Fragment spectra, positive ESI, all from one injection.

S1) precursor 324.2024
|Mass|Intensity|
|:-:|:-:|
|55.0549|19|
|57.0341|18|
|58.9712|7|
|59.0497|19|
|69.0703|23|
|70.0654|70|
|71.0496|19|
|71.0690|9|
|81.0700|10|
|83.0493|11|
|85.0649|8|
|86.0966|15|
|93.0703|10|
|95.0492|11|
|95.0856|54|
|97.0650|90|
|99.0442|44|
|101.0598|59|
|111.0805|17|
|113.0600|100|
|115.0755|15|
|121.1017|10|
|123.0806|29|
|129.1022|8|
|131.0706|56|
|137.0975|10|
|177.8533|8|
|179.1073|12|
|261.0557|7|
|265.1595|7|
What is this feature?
Ion formula C14H30NO7+; adduct and structure open. (p = 0.98). Retention 167 s.
Peak formulas, by exact mass: 55.0549 = C4H7+ | 57.0341 = C3H5O+ | 59.0497 = C3H7O+ | 69.0703 = C5H9+ | 71.0496 = C4H7O+ | 81.0700 = C6H9+ | 83.0493 = C5H7O+ | 85.0649 = C5H9O+ | 93.0703 = C7H9+ | 95.0492 = C6H7O+ | 95.0856 = C7H11+ | 97.0650 = C6H9O+ | 99.0442 = C5H7O2+ | 101.0598 = C5H9O2+ | 111.0805 = C7H11O+ | 113.0600 = C6H9O2+ | 115.0755 = C6H11O2+ | 121.1017 = C9H13+ | 123.0806 = C8H11O+ | 131.0706 = C6H11O3+ | 179.1073 = C11H15O2+

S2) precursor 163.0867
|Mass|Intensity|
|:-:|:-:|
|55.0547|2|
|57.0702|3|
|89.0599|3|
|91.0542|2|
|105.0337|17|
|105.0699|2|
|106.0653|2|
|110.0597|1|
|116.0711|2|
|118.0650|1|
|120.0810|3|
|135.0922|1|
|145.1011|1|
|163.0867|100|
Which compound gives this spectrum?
Likely formula C9H10N2O ([M+H]+, ion C9H11N2O+). (p = 0.86). Retention 169 s.
Peak formulas, by exact mass: 55.0547 = C4H7+ | 91.0542 = C7H7+ loss of C2H4N2O | 105.0337 = C7H5O+ loss of C2H6N2 | 105.0699 = C8H9+ loss of CH2N2O | 106.0653 = C7H8N+ loss of C2H3NO | 110.0597 = C6H8NO+ loss of C3H3N | 118.0650 = C8H8N+ loss of CH3NO | 120.0810 = C8H10N+ loss of HNCO | 135.0922 = C8H11N2+ loss of CO | 163.0867 = precursor

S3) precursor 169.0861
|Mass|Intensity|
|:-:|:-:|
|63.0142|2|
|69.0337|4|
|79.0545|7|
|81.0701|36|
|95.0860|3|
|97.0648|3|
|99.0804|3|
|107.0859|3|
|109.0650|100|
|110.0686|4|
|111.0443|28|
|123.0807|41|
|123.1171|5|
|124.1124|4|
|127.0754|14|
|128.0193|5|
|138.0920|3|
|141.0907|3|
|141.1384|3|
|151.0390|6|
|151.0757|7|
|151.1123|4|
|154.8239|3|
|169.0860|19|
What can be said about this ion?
Ion formula C9H13O3+; adduct and structure open. (p = 1.00). Retention 171 s.
Peak formulas, by exact mass: 79.0545 = C6H7+ loss of C3H6O3 | 81.0701 = C6H9+ loss of C3H4O3 | 109.0650 = C7H9O+ loss of C2H4O2 | 111.0443 = C6H7O2+ loss of C3H6O | 123.0807 = C8H11O+ loss of CH2O2 | 127.0754 = C7H11O2+ loss of C2H2O | 151.0757 = C9H11O2+ loss of H2O | 169.0860 = precursor

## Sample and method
Sample origin: Homo sapiens
MS platform: Q Exactive
Sample: treatment: hydrogen peroxide bleaching; method: C18 LC-MS/MS positive mode DDA, Q Exactive; material: tooth crown (enamel and dentin)
Data set: phase 3 300 human teeth samples
MassIVE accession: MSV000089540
